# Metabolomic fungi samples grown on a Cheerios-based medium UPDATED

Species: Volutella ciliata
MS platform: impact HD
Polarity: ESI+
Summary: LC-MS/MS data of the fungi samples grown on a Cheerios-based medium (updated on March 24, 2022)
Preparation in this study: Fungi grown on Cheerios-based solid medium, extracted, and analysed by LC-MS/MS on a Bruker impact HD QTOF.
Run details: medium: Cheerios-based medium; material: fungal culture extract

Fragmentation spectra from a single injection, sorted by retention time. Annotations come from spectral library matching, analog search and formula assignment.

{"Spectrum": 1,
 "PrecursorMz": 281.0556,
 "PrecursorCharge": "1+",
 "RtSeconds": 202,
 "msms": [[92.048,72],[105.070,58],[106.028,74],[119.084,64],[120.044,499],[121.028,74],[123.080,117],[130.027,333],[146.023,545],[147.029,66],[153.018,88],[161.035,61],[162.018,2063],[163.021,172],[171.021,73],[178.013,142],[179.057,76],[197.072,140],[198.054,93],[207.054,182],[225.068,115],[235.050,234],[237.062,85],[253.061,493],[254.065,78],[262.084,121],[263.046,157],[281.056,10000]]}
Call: C15H9N2O4+; most likely C15H8N2O4 as [M+H]+. No structure assigned. Class: Diazanaphthalenes.
Fragment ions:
m/z 153.018 C7H5O4+
m/z 198.054 C12H8NO2+
m/z 207.054 C13H7N2O+
m/z 253.061 C14H9N2O3+
m/z 281.056 precursor
Ranked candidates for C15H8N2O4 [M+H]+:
2,3-dihydroxyindolo[2,1-b]quinazoline-6,12-dione, O=C1c2ccccc2-n2c1nc1cc(O)c(O)cc1c2=O, p=7%
O=C1c2c(ccc(O)c2O)-n2c1nc1ccccc1c2=O (in silico), p=4%
O=C1c2cc(O)c(O)cc2-n2c1nc1ccccc1c2=O (in silico), p=3%
none of these, p=86%

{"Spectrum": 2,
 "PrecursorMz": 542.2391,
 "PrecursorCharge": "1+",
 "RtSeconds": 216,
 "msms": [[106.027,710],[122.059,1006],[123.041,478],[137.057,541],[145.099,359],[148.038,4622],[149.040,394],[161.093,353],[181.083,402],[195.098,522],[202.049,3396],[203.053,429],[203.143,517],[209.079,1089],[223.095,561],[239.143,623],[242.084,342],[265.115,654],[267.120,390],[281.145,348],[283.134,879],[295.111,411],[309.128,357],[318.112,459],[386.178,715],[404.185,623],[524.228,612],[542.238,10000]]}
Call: Tentative: 7-deacetylpyripyropene A (C29H35NO9, [M+H]+), CC(=O)OCC1(C)C(OC(C)=O)CCC2(C)C1CC(O)C1(C)Oc3cc(-c4cccnc4)oc(=O)c3C(O)C21, or a close isomer. Compound class: Lipids and lipid-like molecules > Steroids and steroid derivatives.
Fragment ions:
m/z 122.059 C7H8NO+
m/z 148.038 C8H6NO2+
m/z 202.049 C11H8NO3+
m/z 203.143 C14H19O+
m/z 239.143 C17H19O+
m/z 283.134 C21H17N+•
m/z 318.112 C20H16NO3+
m/z 386.178 C18H28NO8+
m/z 404.185 C25H26NO4+
m/z 524.228 C29H34NO8+
m/z 542.238 precursor

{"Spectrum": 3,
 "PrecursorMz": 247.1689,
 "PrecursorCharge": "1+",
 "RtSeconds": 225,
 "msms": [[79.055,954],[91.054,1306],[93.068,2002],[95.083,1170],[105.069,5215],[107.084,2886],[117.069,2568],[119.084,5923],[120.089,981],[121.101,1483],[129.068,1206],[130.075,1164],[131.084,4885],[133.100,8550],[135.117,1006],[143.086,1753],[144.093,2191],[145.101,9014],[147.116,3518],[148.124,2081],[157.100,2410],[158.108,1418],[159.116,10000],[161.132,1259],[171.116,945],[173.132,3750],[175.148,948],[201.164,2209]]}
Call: The ion is C16H23O2+.
Fragment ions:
m/z 79.055 C6H7+
m/z 91.054 C7H7+
m/z 105.069 C8H9+
m/z 107.084 C8H11+
m/z 117.069 C9H9+
m/z 119.084 C9H11+
m/z 121.101 C9H13+
m/z 131.084 C10H11+
m/z 133.100 C10H13+
m/z 135.117 C10H15+
m/z 144.093 C11H12+•
m/z 145.101 C11H13+
m/z 147.116 C11H15+
m/z 148.124 C11H16+•
m/z 157.100 C12H13+
m/z 158.108 C12H14+•
m/z 159.116 C12H15+
m/z 161.132 C12H17+
m/z 171.116 C13H15+
m/z 173.132 C13H17+
m/z 175.148 C13H19+
m/z 201.164 C15H21+

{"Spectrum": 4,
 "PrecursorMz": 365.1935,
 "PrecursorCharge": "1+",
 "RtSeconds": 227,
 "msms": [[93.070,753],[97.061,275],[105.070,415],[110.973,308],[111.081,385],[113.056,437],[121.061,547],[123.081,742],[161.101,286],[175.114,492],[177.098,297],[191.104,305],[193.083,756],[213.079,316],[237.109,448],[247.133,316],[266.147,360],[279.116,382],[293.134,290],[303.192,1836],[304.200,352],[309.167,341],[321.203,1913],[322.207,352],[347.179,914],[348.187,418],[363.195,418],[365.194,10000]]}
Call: The ion is C18H30NaO6+.
Fragment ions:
m/z 93.070 C7H9+
m/z 97.061 C4H10NaO+
m/z 105.070 C8H9+
m/z 111.081 C7H11O+
m/z 113.056 C4H10NaO2+
m/z 121.061 C6H10NaO+
m/z 191.104 C10H16NaO2+
m/z 193.083 C9H14NaO3+
m/z 237.109 C11H18NaO4+
m/z 293.134 C14H22NaO5+
m/z 303.192 C17H28NaO3+
m/z 321.203 C17H30NaO4+
m/z 365.194 precursor

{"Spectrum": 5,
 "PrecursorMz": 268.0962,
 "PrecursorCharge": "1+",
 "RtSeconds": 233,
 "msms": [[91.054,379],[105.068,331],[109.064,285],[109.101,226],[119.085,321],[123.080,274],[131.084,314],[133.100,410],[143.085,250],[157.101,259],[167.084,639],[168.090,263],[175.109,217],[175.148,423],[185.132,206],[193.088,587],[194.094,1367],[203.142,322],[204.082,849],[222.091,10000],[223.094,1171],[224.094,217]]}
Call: C16H14NO3+; most likely C16H13NO3 as [M+H]+. No structure assigned.
Fragment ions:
m/z 167.084 C13H11+
m/z 222.091 C15H12NO+

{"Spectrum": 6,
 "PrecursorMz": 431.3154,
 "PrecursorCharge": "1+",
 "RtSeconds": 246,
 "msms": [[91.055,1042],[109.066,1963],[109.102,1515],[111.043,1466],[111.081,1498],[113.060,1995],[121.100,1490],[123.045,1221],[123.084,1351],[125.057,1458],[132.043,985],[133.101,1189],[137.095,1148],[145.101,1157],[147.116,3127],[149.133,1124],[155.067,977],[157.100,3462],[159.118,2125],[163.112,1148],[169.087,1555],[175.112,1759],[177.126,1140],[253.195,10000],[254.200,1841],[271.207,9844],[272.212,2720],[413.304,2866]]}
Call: C27H43O4+; most likely C27H42O4 as [M+H]+. No structure assigned. Class: Steroids and steroid derivatives.
Fragment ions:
m/z 91.055 C7H7+
m/z 111.043 C6H7O2+
m/z 111.081 C7H11O+
m/z 113.060 C6H9O2+
m/z 121.100 C9H13+
m/z 133.101 C10H13+
m/z 137.095 C9H13O+
m/z 145.101 C11H13+
m/z 147.116 C11H15+
m/z 157.100 C12H13+
m/z 175.112 C12H15O+
m/z 177.126 C12H17O+
m/z 253.195 C19H25+
m/z 413.304 C27H41O3+

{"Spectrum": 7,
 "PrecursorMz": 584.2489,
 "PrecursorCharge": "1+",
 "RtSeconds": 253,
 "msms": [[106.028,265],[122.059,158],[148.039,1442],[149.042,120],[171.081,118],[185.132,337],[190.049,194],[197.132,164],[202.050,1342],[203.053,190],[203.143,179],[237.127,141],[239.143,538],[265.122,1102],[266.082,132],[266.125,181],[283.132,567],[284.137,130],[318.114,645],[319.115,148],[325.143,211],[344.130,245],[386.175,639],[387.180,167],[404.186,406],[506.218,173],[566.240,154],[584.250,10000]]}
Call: [M+H]+, C31H37NO10, CC(=O)OCC1(C)C(OC(C)=O)CCC2(C)C1CC(OC(C)=O)C1(C)Oc3cc(-c4cccnc4)oc(=O)c3C(O)C21, Pyripyropene A [level 2] Regioisomers cannot be ruled out by MS2. Belongs to Lipids and lipid-like molecules > Steroids and steroid derivatives.
Fragment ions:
m/z 106.028 C6H4NO+
m/z 122.059 C7H8NO+
m/z 148.039 C8H6NO2+
m/z 185.132 C14H17+
m/z 190.049 C10H8NO3+
m/z 197.132 C15H17+
m/z 202.050 C11H8NO3+
m/z 203.143 C14H19O+
m/z 237.127 C17H17O+
m/z 239.143 C17H19O+
m/z 265.122 C18H17O2+
m/z 283.132 C18H19O3+
m/z 325.143 C20H21O4+
m/z 386.175 C25H24NO3+
m/z 404.186 C25H26NO4+
m/z 506.218 C29H32NO7+
m/z 584.250 precursor

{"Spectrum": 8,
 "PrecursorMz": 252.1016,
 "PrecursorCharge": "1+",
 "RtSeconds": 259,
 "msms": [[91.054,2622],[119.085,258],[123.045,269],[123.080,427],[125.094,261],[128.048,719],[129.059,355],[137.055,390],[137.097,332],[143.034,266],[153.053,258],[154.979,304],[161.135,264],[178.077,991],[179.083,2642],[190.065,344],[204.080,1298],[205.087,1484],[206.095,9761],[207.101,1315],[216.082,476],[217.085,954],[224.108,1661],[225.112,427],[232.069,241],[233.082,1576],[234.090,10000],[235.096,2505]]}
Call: C16H14NO2+; most likely C16H13NO2 as [M+H]+. No structure assigned.
Fragment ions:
m/z 91.054 C7H7+
m/z 204.080 C15H10N+
m/z 205.087 C15H11N+•
m/z 206.095 C15H12N+
m/z 233.082 C16H11NO+•
m/z 234.090 C16H12NO+

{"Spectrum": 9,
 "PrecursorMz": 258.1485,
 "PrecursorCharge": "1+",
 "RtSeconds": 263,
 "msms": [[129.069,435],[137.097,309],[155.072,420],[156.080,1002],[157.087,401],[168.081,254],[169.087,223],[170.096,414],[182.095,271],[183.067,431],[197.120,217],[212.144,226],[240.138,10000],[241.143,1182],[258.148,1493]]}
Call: C16H20NO2+; most likely C16H19NO2 as [M+H]+. No structure assigned.
Fragment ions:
m/z 129.069 C10H9+
m/z 156.080 C11H10N+
m/z 170.096 C12H12N+
m/z 240.138 C16H18NO+
m/z 258.148 precursor

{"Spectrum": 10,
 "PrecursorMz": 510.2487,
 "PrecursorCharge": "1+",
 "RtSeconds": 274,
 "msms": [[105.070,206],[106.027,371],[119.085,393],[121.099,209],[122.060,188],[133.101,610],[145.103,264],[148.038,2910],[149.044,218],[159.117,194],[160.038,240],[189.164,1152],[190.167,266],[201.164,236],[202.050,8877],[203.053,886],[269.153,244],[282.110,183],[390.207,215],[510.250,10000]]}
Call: The ion is C29H36NO7+. Class: Steroids and steroid derivatives.
Fragment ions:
m/z 119.085 C9H11+
m/z 133.101 C10H13+
m/z 148.038 C8H6NO2+
m/z 189.164 C14H21+
m/z 202.050 C11H8NO3+
m/z 510.250 precursor

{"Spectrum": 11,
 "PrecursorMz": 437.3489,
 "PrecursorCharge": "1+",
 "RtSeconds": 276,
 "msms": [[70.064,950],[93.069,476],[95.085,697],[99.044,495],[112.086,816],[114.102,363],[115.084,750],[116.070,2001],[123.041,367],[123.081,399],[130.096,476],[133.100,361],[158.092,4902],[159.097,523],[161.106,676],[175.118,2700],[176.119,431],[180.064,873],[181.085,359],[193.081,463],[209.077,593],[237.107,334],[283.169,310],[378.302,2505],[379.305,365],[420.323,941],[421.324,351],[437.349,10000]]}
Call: C24H45N4O3+; most likely C24H44N4O3 as [M+H]+. No structure assigned. Class: Carboxylic acids and derivatives.
Fragment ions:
m/z 70.064 C4H8N+
m/z 93.069 C7H9+
m/z 95.085 C7H11+
m/z 99.044 C5H7O2+
m/z 112.086 C5H10N3+
m/z 114.102 C5H12N3+
m/z 116.070 C5H10NO2+
m/z 130.096 C5H12N3O+
m/z 133.100 C10H13+
m/z 158.092 C6H12N3O2+
m/z 161.106 C10H13N2+
m/z 175.118 C6H15N4O2+
m/z 180.064 C9H10NO3+
m/z 181.085 C10H13O3+
m/z 437.349 precursor

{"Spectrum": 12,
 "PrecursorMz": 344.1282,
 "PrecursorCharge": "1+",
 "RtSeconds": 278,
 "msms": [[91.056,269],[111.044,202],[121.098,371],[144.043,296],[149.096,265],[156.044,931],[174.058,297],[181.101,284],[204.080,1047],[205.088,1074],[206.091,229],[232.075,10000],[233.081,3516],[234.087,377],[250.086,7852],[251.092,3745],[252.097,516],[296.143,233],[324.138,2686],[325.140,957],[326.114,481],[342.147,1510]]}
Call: Best ion formula, uncertain: C22H18NO3+.
Fragment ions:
m/z 156.044 C10H6NO+
m/z 204.080 C15H10N+
m/z 205.088 C15H11N+•
m/z 232.075 C16H10NO+
m/z 250.086 C16H12NO2+
m/z 251.092 C16H13NO2+•

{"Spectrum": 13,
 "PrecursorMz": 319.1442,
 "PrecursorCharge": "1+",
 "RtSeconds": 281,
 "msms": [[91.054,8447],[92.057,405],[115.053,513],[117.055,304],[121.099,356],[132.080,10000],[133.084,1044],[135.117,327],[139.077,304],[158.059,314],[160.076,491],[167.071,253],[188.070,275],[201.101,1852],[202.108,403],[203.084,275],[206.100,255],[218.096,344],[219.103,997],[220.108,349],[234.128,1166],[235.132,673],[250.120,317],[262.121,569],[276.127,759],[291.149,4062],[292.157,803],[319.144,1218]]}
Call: C20H19N2O2+; most likely C20H18N2O2 as [M+H]+. No structure assigned.
Fragment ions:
m/z 91.054 C7H7+
m/z 115.053 C9H7+
m/z 132.080 C9H10N+
m/z 160.076 C10H10NO+
m/z 201.101 C12H13N2O+
m/z 262.121 C18H16NO+
m/z 291.149 C19H19N2O+
m/z 319.144 precursor
Ranked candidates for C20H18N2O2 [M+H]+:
3,6-dibenzylidene-1,4-dimethylpiperazine-2,5-dione, Cn1c(=O)c(=Cc2ccccc2)n(C)c(=O)c1=Cc1ccccc1, p=48%
none of these, p=52%

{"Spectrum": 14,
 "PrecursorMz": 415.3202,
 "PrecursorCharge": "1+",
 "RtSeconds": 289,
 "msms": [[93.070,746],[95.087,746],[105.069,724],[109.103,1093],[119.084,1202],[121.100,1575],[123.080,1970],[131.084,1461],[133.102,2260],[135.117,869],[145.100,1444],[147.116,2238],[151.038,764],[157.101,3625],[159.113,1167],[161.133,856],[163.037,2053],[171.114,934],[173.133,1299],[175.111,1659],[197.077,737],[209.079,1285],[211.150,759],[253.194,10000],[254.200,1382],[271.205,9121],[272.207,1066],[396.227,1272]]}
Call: C27H42O3, [M+H]+: diosgenin or an isomer (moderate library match). C12CCC3(C)C(CC4OC5(CCC(C)CO5)C(C)C43)C1CC=C1CC(O)CCC12C. Belongs to Lipids and lipid-like molecules / Prenol lipids.
Fragment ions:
m/z 93.070 C7H9+
m/z 105.069 C8H9+
m/z 119.084 C9H11+
m/z 121.100 C9H13+
m/z 145.100 C11H13+
m/z 147.116 C11H15+
m/z 157.101 C12H13+
m/z 173.133 C13H17+
m/z 175.111 C12H15O+
m/z 253.194 C19H25+
m/z 271.205 C19H27O+

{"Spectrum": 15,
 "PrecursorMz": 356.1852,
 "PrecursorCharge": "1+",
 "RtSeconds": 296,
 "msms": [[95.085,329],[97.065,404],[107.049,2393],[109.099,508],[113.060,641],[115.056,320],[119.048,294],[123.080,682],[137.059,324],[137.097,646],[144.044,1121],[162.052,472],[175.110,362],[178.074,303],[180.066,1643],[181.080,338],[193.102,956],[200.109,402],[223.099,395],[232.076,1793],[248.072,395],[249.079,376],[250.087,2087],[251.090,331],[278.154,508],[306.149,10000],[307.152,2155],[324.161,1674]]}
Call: The ion is C21H26NO4+.
Fragment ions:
m/z 107.049 C7H7O+
m/z 144.044 C9H6NO+
m/z 278.154 C19H20NO+
m/z 306.149 C20H20NO2+

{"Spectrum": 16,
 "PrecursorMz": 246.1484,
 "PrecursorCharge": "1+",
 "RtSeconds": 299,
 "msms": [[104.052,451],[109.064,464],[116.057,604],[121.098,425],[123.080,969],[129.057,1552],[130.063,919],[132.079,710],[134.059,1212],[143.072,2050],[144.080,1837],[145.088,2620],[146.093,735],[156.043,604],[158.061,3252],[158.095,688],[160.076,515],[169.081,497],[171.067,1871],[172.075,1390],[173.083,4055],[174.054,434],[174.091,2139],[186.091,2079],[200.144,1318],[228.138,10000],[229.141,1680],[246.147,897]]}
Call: The ion is C15H20NO2+.
Fragment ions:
m/z 109.064 C7H9O+
m/z 129.057 C9H7N+•
m/z 134.059 C8H8NO+
m/z 143.072 C10H9N+•
m/z 144.080 C10H10N+
m/z 145.088 C10H11N+•
m/z 171.067 C11H9NO+•
m/z 172.075 C11H10NO+
m/z 173.083 C11H11NO+•
m/z 174.054 C10H8NO2+
m/z 174.091 C11H12NO+
m/z 186.091 C12H12NO+
m/z 228.138 C15H18NO+
m/z 246.147 precursor
Ranked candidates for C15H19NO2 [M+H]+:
Sterostrein M, CC1(C)CC2C(=O)c3cnccc3C(C)(O)C2C1, p=14%
CC1C(=O)c2[nH]cc(CO)c2C2=CC(C)(C)CC21, p=4%
none of these, p=82%

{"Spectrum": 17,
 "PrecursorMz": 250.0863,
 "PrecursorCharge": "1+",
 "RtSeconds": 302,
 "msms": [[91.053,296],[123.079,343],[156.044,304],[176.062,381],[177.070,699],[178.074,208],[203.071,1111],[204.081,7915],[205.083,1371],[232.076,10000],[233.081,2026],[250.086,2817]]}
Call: The ion is C16H12NO2+.
Fragment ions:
m/z 177.070 C14H9+
m/z 203.071 C15H9N+•
m/z 204.081 C15H10N+
m/z 232.076 C16H10NO+
m/z 250.086 precursor

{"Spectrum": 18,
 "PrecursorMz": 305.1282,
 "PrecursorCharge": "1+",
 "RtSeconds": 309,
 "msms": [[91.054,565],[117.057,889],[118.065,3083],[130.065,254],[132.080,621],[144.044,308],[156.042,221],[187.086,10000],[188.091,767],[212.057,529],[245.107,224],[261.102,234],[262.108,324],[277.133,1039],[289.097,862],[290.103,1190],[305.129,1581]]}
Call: C19H17N2O2+; most likely C19H16N2O2 as [M+H]+. No structure assigned. Class: Diazines.
Fragment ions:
m/z 91.054 C7H7+
m/z 118.065 C8H8N+
m/z 132.080 C9H10N+
m/z 187.086 C11H11N2O+
m/z 277.133 C18H17N2O+
m/z 289.097 C18H13N2O2+
m/z 290.103 C18H14N2O2+•
m/z 305.129 precursor
Ranked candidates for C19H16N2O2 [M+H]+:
3,6-dibenzylidene-5-methoxypyrazin-2-one, COc1nc(=Cc2ccccc2)c(=O)[nH]c1=Cc1ccccc1, p=48%
3,6-dibenzylidene-1-methylpiperazine-2,5-dione, Cn1c(=Cc2ccccc2)c(O)nc(=Cc2ccccc2)c1=O, p=4%
none of these, p=48%

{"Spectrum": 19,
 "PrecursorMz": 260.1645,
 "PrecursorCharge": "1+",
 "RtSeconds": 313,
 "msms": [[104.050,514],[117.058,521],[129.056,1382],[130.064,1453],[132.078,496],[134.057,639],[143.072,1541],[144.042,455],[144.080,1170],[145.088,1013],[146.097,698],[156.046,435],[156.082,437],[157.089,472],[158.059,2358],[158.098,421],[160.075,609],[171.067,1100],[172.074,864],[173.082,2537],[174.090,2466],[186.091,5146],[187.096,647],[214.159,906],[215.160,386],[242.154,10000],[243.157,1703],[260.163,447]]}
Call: C16H22NO2+; most likely C16H21NO2 as [M+H]+. No structure assigned.
Fragment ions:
m/z 130.064 C9H8N+
m/z 143.072 C10H9N+•
m/z 144.080 C10H10N+
m/z 145.088 C10H11N+•
m/z 158.059 C10H8NO+
m/z 160.075 C10H10NO+
m/z 171.067 C11H9NO+•
m/z 172.074 C11H10NO+
m/z 173.082 C11H11NO+•
m/z 174.090 C11H12NO+
m/z 186.091 C12H12NO+
m/z 214.159 C15H20N+
m/z 242.154 C16H20NO+
m/z 260.163 precursor

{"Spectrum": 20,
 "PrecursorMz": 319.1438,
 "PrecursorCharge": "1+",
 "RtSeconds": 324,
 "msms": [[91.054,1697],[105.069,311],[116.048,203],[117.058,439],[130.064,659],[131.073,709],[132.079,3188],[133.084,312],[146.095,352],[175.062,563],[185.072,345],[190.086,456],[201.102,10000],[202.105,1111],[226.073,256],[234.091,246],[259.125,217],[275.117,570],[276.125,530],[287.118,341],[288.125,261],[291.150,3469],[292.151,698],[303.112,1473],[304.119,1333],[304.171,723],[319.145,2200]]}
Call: C20H19N2O2+; most likely C20H18N2O2 as [M+H]+. No structure assigned. Class: Diazines.
Fragment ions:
m/z 91.054 C7H7+
m/z 130.064 C9H8N+
m/z 132.079 C9H10N+
m/z 190.086 C11H12NO2+
m/z 201.102 C12H13N2O+
m/z 275.117 C18H15N2O+
m/z 303.112 C19H15N2O2+
m/z 304.119 C19H16N2O2+•
m/z 319.145 precursor
Ranked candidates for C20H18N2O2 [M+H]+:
3,6-dibenzylidene-1,4-dimethylpiperazine-2,5-dione, Cn1c(=O)c(=Cc2ccccc2)n(C)c(=O)c1=Cc1ccccc1, p=12%
3,6-dibenzylidene-5-methoxy-1-methylpyrazin-2-one, COc1nc(=Cc2ccccc2)c(=O)n(C)c1=Cc1ccccc1 (in silico), p=12%
none of these, p=76%

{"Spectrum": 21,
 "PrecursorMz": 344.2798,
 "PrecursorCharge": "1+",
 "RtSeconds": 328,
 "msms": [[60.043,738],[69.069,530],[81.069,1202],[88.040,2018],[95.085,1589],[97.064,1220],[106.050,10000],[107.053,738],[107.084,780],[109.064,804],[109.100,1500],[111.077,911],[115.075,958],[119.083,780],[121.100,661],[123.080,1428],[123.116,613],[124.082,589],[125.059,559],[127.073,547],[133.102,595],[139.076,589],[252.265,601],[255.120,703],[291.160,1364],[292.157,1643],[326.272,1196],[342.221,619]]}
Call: The ion is C19H38NO4+. Class: Carboxylic acids and derivatives.
Fragment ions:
m/z 69.069 C5H9+
m/z 81.069 C6H9+
m/z 88.040 C3H6NO2+
m/z 95.085 C7H11+
m/z 97.064 C6H9O+
m/z 106.050 C3H8NO3+
m/z 109.064 C7H9O+
m/z 109.100 C8H13+
m/z 115.075 C6H11O2+
m/z 121.100 C9H13+
m/z 123.116 C9H15+
m/z 125.059 C7H9O2+
m/z 139.076 C8H11O2+

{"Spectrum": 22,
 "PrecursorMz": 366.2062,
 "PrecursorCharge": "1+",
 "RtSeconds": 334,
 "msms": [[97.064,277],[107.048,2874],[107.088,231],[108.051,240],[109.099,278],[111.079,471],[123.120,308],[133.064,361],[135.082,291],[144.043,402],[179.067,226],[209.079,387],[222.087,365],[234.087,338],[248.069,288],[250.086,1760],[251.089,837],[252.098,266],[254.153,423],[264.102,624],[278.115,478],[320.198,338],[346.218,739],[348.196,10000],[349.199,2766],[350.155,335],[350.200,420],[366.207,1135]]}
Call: The ion is C23H28NO3+.
Fragment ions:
m/z 107.048 C7H7O+
m/z 111.079 C7H11O+
m/z 144.043 C9H6NO+
m/z 250.086 C16H12NO2+
m/z 254.153 C17H20NO+
m/z 264.102 C17H14NO2+
m/z 278.115 C18H16NO2+
m/z 348.196 C23H26NO2+
m/z 366.207 precursor
